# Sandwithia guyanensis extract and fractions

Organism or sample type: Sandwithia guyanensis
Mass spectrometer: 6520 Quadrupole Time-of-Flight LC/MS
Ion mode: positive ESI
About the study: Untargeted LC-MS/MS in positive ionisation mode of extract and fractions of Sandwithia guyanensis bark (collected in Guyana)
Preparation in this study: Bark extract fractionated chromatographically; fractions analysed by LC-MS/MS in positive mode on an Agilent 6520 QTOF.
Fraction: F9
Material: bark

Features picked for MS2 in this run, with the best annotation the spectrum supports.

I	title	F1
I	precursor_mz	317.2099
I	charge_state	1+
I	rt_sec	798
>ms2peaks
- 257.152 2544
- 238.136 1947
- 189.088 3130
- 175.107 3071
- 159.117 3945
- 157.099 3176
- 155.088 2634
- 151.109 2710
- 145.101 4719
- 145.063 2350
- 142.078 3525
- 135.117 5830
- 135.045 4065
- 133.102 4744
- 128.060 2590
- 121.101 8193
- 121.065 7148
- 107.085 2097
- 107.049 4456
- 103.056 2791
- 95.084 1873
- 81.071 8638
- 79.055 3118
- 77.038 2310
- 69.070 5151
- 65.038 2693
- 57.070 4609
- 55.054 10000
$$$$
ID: The ion is C20H29O3+.
Peak formulas, by exact mass: 55.054 C4H7+; 57.070 C4H9+; 69.070 C5H9+; 77.038 C6H5+; 79.055 C6H7+; 107.049 C7H7O+; 107.085 C8H11+; 121.065 C8H9O+; 121.101 C9H13+; 133.102 C10H13+; 135.045 C8H7O2+; 135.117 C10H15+; 142.078 C11H10+•; 145.101 C11H13+; 159.117 C12H15+; 238.136 C17H18O+•
Chance of each structure for C20H28O3 [M+H]+: hydroxyretinoate, CC(C=CC1=C(C)C(O)CCC1(C)C)=CC=CC(C)=CC(=O)O (0.23); C=C1CCC=C(C)CCC2C(=CCC3OC3(C)C)COC(=O)C12 (0.07); CC(C=CC1=C(C)CC(O)CC1(C)C)=CC=CC(C)=CC(=O)O (0.06); not listed (0.64)

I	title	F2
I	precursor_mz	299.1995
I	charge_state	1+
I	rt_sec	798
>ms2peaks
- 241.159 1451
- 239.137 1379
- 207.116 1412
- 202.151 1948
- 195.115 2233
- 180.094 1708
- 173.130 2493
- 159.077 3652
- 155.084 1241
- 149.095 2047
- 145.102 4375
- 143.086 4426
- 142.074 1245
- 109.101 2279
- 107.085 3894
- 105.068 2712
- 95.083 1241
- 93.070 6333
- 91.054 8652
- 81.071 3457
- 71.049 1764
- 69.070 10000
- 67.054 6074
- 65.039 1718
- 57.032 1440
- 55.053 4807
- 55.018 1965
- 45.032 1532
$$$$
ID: The ion is C20H27O2+.
Peak formulas, by exact mass: 55.018 C3H3O+; 65.039 C5H5+; 67.054 C5H7+; 69.070 C5H9+; 71.049 C4H7O+; 81.071 C6H9+; 91.054 C7H7+; 93.070 C7H9+; 109.101 C8H13+; 143.086 C11H11+; 145.102 C11H13+; 180.094 C14H12+•; 241.159 C17H21O+ loss of C3H6O

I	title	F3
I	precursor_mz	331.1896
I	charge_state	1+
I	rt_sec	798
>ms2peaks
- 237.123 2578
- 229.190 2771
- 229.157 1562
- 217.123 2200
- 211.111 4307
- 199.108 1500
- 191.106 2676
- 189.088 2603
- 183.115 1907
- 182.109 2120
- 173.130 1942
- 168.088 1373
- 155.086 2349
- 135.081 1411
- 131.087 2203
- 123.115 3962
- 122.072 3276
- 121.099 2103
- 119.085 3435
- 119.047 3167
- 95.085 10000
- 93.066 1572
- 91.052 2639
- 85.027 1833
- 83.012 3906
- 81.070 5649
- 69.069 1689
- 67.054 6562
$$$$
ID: The ion is C20H27O4+.
Peak formulas, by exact mass: 67.054 C5H7+; 81.070 C6H9+; 83.012 C4H3O2+; 85.027 C4H5O2+; 95.085 C7H11+; 119.085 C9H11+; 122.072 C8H10O+•; 135.081 C9H11O+; 155.086 C12H11+; 182.109 C14H14+•; 211.111 C15H15O+; 217.123 C14H17O2+

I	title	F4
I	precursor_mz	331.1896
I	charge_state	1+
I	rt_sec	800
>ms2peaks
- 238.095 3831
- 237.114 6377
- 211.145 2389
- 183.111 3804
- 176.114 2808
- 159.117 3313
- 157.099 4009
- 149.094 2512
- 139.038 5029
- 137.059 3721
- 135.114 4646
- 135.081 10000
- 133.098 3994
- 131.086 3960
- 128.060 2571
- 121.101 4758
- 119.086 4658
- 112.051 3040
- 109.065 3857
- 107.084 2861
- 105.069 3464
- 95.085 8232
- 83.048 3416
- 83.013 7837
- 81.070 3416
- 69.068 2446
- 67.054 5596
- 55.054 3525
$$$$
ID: The ion is C20H27O4+.
Peak formulas, by exact mass: 55.054 C4H7+; 67.054 C5H7+; 81.070 C6H9+; 83.013 C4H3O2+; 95.085 C7H11+; 105.069 C8H9+; 109.065 C7H9O+; 119.086 C9H11+; 121.101 C9H13+; 131.086 C10H11+; 135.081 C9H11O+; 137.059 C8H9O2+; 139.038 C7H7O3+; 159.117 C12H15+

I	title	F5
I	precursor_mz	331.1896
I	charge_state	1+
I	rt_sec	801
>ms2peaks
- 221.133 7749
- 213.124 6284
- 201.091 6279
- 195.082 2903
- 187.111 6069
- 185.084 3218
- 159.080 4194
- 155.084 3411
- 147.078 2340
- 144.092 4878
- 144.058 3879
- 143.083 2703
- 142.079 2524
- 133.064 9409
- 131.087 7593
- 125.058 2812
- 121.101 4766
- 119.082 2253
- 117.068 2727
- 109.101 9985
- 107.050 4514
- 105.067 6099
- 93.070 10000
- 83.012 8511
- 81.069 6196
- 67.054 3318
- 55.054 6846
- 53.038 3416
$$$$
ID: The ion is C20H27O4+.
Peak formulas, by exact mass: 53.038 C4H5+; 55.054 C4H7+; 67.054 C5H7+; 83.012 C4H3O2+; 93.070 C7H9+; 109.101 C8H13+; 121.101 C9H13+; 133.064 C9H9O+; 142.079 C11H10+•; 144.058 C10H8O+•; 159.080 C11H11O+; 187.111 C13H15O+; 201.091 C13H13O2+; 221.133 C17H17+

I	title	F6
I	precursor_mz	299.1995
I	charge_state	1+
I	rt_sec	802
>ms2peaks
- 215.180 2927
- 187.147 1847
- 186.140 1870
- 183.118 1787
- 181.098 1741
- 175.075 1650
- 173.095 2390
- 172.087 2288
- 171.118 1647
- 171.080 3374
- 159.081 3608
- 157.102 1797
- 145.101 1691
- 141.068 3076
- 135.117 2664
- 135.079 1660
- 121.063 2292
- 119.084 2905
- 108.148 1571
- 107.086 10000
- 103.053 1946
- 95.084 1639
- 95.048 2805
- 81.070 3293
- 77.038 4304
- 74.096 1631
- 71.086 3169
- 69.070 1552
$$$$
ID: The ion is C20H27O2+.
Peak formulas, by exact mass: 69.070 C5H9+; 71.086 C5H11+; 77.038 C6H5+; 81.070 C6H9+; 103.053 C8H7+; 107.086 C8H11+; 135.117 C10H15+; 145.101 C11H13+; 157.102 C12H13+; 159.081 C11H11O+; 171.080 C12H11O+; 175.075 C11H11O2+; 186.140 C14H18+•; 215.180 C16H23+ loss of C4H4O2
Chance of each structure for C20H26O2 [M+H]+: 6-Methylenetestosterone, C=C1CC2C(CCC3(C)C(O)CCC23)C2(C)C=CC(=O)C=C12 (0.18); C=C1CCC2C3CC(O)C4=CC(=O)C=CC4(C)C3CCC12C (0.08); not listed (0.74)

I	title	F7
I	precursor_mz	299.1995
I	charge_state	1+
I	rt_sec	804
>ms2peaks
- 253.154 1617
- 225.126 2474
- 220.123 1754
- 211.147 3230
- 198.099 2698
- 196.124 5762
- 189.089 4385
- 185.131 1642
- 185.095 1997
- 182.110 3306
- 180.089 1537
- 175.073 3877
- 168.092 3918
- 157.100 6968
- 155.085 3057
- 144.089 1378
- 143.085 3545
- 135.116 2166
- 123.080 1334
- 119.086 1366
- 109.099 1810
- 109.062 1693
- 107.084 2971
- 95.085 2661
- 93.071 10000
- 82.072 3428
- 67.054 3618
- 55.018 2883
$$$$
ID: The ion is C20H27O2+.
Peak formulas, by exact mass: 55.018 C3H3O+; 67.054 C5H7+; 93.071 C7H9+; 95.085 C7H11+; 119.086 C9H11+; 123.080 C8H11O+; 135.116 C10H15+; 143.085 C11H11+; 155.085 C12H11+; 157.100 C12H13+; 182.110 C14H14+•; 196.124 C15H16+•

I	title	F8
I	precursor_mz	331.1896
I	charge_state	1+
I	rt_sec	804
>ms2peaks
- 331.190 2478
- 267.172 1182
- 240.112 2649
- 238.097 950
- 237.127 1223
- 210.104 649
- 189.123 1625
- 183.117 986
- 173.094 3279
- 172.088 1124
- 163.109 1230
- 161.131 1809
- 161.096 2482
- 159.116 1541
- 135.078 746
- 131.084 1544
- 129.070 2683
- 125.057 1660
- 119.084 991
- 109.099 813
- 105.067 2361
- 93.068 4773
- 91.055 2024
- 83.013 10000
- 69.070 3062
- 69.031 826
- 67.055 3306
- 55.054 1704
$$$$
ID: The ion is C20H27O4+.
Peak formulas, by exact mass: 55.054 C4H7+; 67.055 C5H7+; 69.070 C5H9+; 83.013 C4H3O2+; 91.055 C7H7+; 129.070 C10H9+; 161.096 C11H13O+; 172.088 C12H12O+•; 183.117 C14H15+; 237.127 C17H17O+ loss of C3H10O3; 331.190 C20H27O4+ (precursor)
